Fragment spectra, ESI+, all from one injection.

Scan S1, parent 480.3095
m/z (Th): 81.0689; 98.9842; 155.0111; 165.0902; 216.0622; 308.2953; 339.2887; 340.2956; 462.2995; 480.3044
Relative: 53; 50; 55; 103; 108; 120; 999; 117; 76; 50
ann: C6H9+; H4O4P+; -; C10H13O2+; C5H15NO6P+; -; C21H39O3+; -; -; C23H47NO7P+ precursor
Assignment: Fragments are those of a lysophosphatidylethanolamine. Mass fits LPE 18:1, C23H46NO7P, as [M+H]+. Observed at 4.8 min.

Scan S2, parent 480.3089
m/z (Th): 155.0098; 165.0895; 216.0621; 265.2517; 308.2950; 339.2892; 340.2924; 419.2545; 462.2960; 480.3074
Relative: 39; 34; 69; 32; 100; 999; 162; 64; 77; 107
ann: -; -; C5H15NO6P+; -; C20H38NO+; C21H39O3+; -; C21H40O6P+ (C2H7NO lost); C23H45NO6P+ (H2O lost); C23H47NO7P+ precursor
Assignment: Fragments are those of a lysophosphatidylethanolamine. Mass fits LPE 18:1, C23H46NO7P, as [M+H]+. Observed at 4.8 min.

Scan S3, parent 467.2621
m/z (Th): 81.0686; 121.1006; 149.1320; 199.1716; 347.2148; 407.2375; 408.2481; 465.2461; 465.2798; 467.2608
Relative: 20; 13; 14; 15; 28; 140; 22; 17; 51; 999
ann: C6H9+; C9H13+; C11H17+; -; -; C21H36NaO6+ (C2H4O2 lost); -; -; -; C23H40NaO8+ precursor
Assignment: C23H40NaO8+; most likely C23H40O8 as [M+Na]+. No structure assigned. Confidence 0.90. Observed at 4.9 min.

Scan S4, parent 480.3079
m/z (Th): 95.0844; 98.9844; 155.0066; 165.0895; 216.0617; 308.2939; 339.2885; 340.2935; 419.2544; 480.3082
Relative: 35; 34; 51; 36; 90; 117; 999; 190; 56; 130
ann: -; -; -; -; C5H15NO6P+; C20H38NO+; C21H39O3+; -; C21H40O6P+ (C2H7NO lost); C23H47NO7P+ precursor
Assignment: Level 3: LPE 18:1 | C23H46NO7P | [M+H]+. Observed at 4.9 min.

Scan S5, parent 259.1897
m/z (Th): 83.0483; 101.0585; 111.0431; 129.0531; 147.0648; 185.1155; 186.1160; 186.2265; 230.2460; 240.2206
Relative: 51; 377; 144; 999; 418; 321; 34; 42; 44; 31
ann: C5H7O+; C5H9O2+ from *C(=O)OCCCC; C6H7O2+; C6H9O3+; C6H11O4+; C10H17O3+ from *C(=O)CCCCC(=O)OCCCC; -; -; -; -
Assignment: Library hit: dibutyladipate; C14H26O4; [M+H]+; CCCCOC(=O)CCCCC(=O)OCCCC. Isomers are not excluded. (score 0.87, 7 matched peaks). Observed at 4.9 min.

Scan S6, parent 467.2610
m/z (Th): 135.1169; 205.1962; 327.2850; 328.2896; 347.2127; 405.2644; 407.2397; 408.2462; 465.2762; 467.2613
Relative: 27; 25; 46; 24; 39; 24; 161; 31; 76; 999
ann: C10H15+; -; -; -; -; -; -; -; -; C23H40NaO8+ precursor
Assignment: C23H40NaO8+; most likely C23H40O8 as [M+Na]+. No structure assigned. Confidence 0.91. Observed at 4.9 min.

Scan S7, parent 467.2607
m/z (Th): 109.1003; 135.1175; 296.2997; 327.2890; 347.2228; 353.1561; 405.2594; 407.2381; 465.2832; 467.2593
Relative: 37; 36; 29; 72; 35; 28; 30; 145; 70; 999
ann: C8H13+; -; -; C20H39O3+; -; C16H26NaO7+; C22H38NaO5+ (CH2O3 lost); C21H36NaO6+ (C2H4O2 lost); -; C23H40NaO8+ precursor
Assignment: C23H40NaO8+; most likely C23H40O8 as [M+Na]+. No structure assigned. Confidence 0.91. Observed at 4.9 min.

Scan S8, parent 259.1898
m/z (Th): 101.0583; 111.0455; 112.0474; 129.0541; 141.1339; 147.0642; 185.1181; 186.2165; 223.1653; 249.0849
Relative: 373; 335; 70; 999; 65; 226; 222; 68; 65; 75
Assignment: Unknown. Observed at 4.9 min.

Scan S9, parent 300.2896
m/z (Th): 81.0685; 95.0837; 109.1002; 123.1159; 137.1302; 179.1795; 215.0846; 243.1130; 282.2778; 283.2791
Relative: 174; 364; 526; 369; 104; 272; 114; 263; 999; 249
ann: C6H9+; -; C8H13+; C9H15+; -; -; -; -; C18H36NO+ (H2O lost); -
Assignment: Ion formula C18H38NO2+; adduct and structure open. Confidence 1.00. Observed at 5.0 min.

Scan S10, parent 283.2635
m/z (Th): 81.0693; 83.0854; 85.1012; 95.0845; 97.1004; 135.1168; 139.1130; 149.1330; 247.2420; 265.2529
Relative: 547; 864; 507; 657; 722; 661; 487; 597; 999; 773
ann: C6H9+; C6H11+; C6H13+; C7H11+; C7H13+; C10H15+; -; -; C18H31+ (2 H2O lost); C18H33O+ (H2O lost)
Assignment: Ion formula C18H35O2+; adduct and structure open. Confidence 1.00. Observed at 5.3 min.

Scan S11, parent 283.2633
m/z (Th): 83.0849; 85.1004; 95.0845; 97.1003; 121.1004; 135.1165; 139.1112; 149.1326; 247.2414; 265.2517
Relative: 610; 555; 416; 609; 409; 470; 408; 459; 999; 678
ann: C6H11+; C6H13+; C7H11+; C7H13+; C9H13+; C10H15+; C9H15O+; C11H17+; C18H31+ (2 H2O lost); C18H33O+ (H2O lost)
Assignment: Ion formula C18H35O2+; adduct and structure open. Confidence 1.00. Observed at 5.3 min.

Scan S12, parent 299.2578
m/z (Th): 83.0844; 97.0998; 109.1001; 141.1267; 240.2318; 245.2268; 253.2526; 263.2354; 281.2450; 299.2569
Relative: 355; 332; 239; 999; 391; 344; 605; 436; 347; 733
ann: C6H11+; C7H13+; C8H13+; C9H17O+; -; -; C17H33O+ (CH2O2 lost); C18H31O+ (2 H2O lost); C18H33O2+ (H2O lost); C18H35O3+ precursor
Assignment: Ion formula C18H35O3+; adduct and structure open. Confidence 1.00. Observed at 5.5 min.

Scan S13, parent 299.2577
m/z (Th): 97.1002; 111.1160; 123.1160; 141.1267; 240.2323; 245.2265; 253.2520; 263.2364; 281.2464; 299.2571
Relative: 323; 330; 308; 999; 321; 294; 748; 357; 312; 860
ann: C7H13+; C8H15+; C9H15+; C9H17O+; -; C18H29+ (3 H2O lost); C17H33O+ (CH2O2 lost); C18H31O+ (2 H2O lost); C18H33O2+ (H2O lost); C18H35O3+ precursor
Assignment: Ion formula C18H35O3+; adduct and structure open. Confidence 1.00. Observed at 5.5 min.

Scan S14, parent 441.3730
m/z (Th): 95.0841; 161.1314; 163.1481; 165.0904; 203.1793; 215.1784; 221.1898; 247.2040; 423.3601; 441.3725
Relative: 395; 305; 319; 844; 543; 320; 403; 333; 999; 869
ann: C7H11+; C12H17+; C12H19+; -; C15H23+; C16H23+; C15H25O+; C17H27O+; C30H47O+ (H2O lost); C30H49O2+ precursor
Assignment: Level 3: C30H48O2 | [M+H]+ | Soyaspongenol C or isomer | CC1(C)C=CC2(C)CCC3(C)C(=CCC4C5(C)CCC(O)C(C)(CO)C5CCC43C)C2C1. Observed at 5.5 min.

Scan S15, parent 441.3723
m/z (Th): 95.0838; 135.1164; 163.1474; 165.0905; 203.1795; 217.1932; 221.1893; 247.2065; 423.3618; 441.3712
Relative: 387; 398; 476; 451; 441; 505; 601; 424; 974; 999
ann: -; C10H15+; C12H19+; C10H13O2+; C15H23+; C16H25+; C15H25O+; -; C30H47O+ (H2O lost); C30H49O2+ precursor
Assignment: Ion formula C30H49O2+; adduct and structure open. Likely class: Prenol lipids. Confidence 1.00. Observed at 5.6 min.

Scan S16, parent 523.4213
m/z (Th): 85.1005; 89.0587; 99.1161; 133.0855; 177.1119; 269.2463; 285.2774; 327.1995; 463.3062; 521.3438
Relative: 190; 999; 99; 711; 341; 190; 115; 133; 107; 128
ann: C6H13+; -; C7H15+; -; -; C17H33O2+; C18H37O2+; C14H31O8+; -; -
Assignment: C28H59O8+; most likely C28H58O8 as [M+H]+. No structure assigned. Confidence 0.93. Observed at 6.2 min.
Ranked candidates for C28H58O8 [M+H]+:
CCCCCCCCCCCCCCOCCOCCOCCOCCOCCOCCOCCO (45%)
none of these (55%)

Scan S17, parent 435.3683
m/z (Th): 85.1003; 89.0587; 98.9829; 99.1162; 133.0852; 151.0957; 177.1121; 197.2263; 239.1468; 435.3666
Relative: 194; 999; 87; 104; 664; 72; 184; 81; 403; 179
ann: C6H13+; -; -; C7H15+; -; C6H15O4+; -; C14H29+; C10H23O6+; C24H51O6+ precursor
Assignment: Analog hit: Laureth-5 | CCCCCCCCCCCCOCCOCCOCCOCCOCCO | [M+H]+ | delta +28.0313 | +C2H4. Likely C24H50O6, observed as [M+H]+. Suggests C2H4 more (chain two carbons longer, or two methyls). The link is tentative. Observed at 6.2 min.

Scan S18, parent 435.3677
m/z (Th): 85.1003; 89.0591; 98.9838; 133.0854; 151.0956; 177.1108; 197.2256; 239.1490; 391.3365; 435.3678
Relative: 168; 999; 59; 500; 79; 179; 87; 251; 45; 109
ann: C6H13+; -; -; -; C6H15O4+; -; C14H29+; C10H23O6+; -; C24H51O6+ precursor
Assignment: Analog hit: Laureth-5 | CCCCCCCCCCCCOCCOCCOCCOCCOCCO | [M+H]+ | delta +28.0313 | +C2H4. So [M+H]+ of C24H50O6. Most simply C2H4 more (chain two carbons longer, or two methyls), position undetermined. The formula is firmer than the structure. Observed at 6.3 min.

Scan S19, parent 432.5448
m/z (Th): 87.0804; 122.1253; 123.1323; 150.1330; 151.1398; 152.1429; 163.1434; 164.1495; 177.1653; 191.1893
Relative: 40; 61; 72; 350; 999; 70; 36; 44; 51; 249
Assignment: Unassigned. Observed at 7.0 min.

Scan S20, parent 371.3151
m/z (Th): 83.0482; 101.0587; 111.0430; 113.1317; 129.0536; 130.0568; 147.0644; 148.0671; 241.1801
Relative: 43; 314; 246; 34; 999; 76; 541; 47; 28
ann: -; C5H9O2+; C6H7O2+; -; C6H9O3+; -; C6H11O4+; -; C14H25O3+
Assignment: Tentative: Di(2-ethylhexyl) adipate (C22H42O4, [M+H]+), C(CCC(=O)OCC(CC)CCCC)CC(=O)OCC(CC)CCCC, or a close isomer. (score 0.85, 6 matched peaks). Observed at 7.6 min.

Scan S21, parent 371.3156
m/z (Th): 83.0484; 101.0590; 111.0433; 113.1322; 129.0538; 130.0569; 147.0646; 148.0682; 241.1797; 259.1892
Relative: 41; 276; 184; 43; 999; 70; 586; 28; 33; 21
ann: -; C5H9O2+; C6H7O2+; -; C6H9O3+; -; C6H11O4+; -; C14H25O3+ from *C(=O)CCCCC(=O)OCC(CC)CCCC; C14H27O4+ from *OC(=O)CCCCC(=O)OCC(CC)CCCC
Assignment: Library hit: Di(2-ethylhexyl) adipate; C22H42O4; [M+H]+; CCCCC(CC)COC(=O)CCCCC(=O)OCC(CC)CCCC. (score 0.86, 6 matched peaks). Observed at 7.6 min.

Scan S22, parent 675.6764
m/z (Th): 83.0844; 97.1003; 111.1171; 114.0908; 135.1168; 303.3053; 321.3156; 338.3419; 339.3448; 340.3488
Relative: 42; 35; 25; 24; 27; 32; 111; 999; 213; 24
ann: C6H11+; -; -; -; -; -; C22H41O+; C22H44NO+; -; -
Assignment: Ion formula C44H87N2O2+; adduct and structure open. Likely class: Fatty Acyls. Confidence 0.99. Observed at 7.7 min.

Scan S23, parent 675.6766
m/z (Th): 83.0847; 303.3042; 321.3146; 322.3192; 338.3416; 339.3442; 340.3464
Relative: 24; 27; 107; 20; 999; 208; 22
ann: -; -; C22H41O+; -; C22H44NO+; -; -
Assignment: Ion formula C44H87N2O2+; adduct and structure open. Likely class: Fatty Acyls. Confidence 0.99. Observed at 7.7 min.

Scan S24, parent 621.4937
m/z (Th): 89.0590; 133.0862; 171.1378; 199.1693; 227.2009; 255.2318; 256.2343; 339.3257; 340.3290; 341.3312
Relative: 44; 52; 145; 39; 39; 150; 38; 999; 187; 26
ann: -; -; C10H19O2+; -; -; C16H31O2+; -; C22H43O2+; -; -
Assignment: C34H69O9+; most likely C34H68O9 as [M+H]+. No structure assigned. Confidence 0.90. Observed at 7.9 min.
Ranked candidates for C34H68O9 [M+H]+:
CCCCCCCCCCCCCCCCCCCC(=O)OCCOCCOCCOCCOCCOCCOCCO (in silico) (20%)
none of these (80%)

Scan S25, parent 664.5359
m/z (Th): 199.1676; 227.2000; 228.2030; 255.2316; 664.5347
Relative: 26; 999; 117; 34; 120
ann: -; C14H27O2+; -; -; C36H74NO9+ precursor
Assignment: C36H74NO9+; most likely C36H70O9 as [M+NH4]+. No structure assigned. Confidence 0.93. Observed at 8.4 min.
Ranked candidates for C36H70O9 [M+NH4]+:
CCCCCCCCCCCC(=O)OCCOCCOCCOCCOCCOCCOC(=O)CCCCCCCCCCC (30%)
none of these (70%)

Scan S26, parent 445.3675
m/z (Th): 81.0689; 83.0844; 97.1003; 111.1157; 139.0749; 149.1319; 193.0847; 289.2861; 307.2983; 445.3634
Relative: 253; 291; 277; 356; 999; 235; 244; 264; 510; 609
ann: C6H9+; C6H11+; C7H13+; C8H15+; C8H11O2+; C11H17+; C11H13O3+; C21H37+; C21H39O+; C29H49O3+ precursor
Assignment: Ion formula C29H49O3+; adduct and structure open. Confidence 0.94. Observed at 8.4 min.

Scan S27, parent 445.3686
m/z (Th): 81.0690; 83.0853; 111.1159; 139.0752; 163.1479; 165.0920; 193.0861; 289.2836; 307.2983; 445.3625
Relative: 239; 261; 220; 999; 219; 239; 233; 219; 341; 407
ann: C6H9+; C6H11+; C8H15+; C8H11O2+; C12H19+; -; C11H13O3+; -; C21H39O+; C29H49O3+ precursor
Assignment: Ion formula C29H49O3+; adduct and structure open. Confidence 0.98. Observed at 8.4 min.
Ranked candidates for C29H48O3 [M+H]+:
CC(=CCC1=C(C)C(=O)C2(C)OC2(C)C1=O)CCCC(C)CCCC(C)CCCC(C)C (7%)
Cc1c(C)c2c(c(C=O)c1O)CCC(C)(CCCC(C)CCCC(C)CCCC(C)C)O2 (4%)
none of these (89%)

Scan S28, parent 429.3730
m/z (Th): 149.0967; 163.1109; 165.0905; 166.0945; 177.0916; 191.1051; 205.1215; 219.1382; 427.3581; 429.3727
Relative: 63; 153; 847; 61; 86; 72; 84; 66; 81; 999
ann: -; C11H15O+; C10H13O2+; -; -; C12H15O2+; C13H17O2+; C14H19O2+; -; C29H49O2+ precursor
Assignment: Ion formula C29H49O2+; adduct and structure open. Likely class: Prenol lipids. Confidence 0.99. Observed at 8.5 min.

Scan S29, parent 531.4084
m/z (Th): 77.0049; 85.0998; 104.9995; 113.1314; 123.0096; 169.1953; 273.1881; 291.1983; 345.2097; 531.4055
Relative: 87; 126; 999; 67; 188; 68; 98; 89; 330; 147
ann: C2H5OS+; C6H13+; C3H5O2S+; C8H17+; C3H7O3S+; C12H25+; C15H29O2S+; C15H31O3S+; C18H33O4S+; C30H59O5S+ precursor
Assignment: [M+H]+ of C30H58O5S; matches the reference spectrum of C(CSCCC(=O)OCCCCCCCCCCCC)C(=O)OCCCCCCC(O)CCCCC. The spectrum does not place double bonds or branches. Observed at 8.5 min.

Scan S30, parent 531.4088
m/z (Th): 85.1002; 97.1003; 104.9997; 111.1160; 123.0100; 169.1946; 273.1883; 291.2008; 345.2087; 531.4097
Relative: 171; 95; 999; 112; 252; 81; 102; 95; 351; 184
ann: C6H13+; C7H13+; C3H5O2S+; C8H15+; C3H7O3S+; C12H25+; C15H29O2S+; -; C18H33O4S+; C30H59O5S+ precursor
Assignment: Level 2: C30H58O5S | [M+H]+ | CCCCCCCCCCCCOC(=O)CCSCCC(=O)OCCCCCCC(O)CCCCC Chain isomers are possible. Observed at 8.5 min.

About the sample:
Sample origin: Homo sapiens
Acquired on: maXis
Sample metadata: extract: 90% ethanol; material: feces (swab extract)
Project: AMG 500 09202016
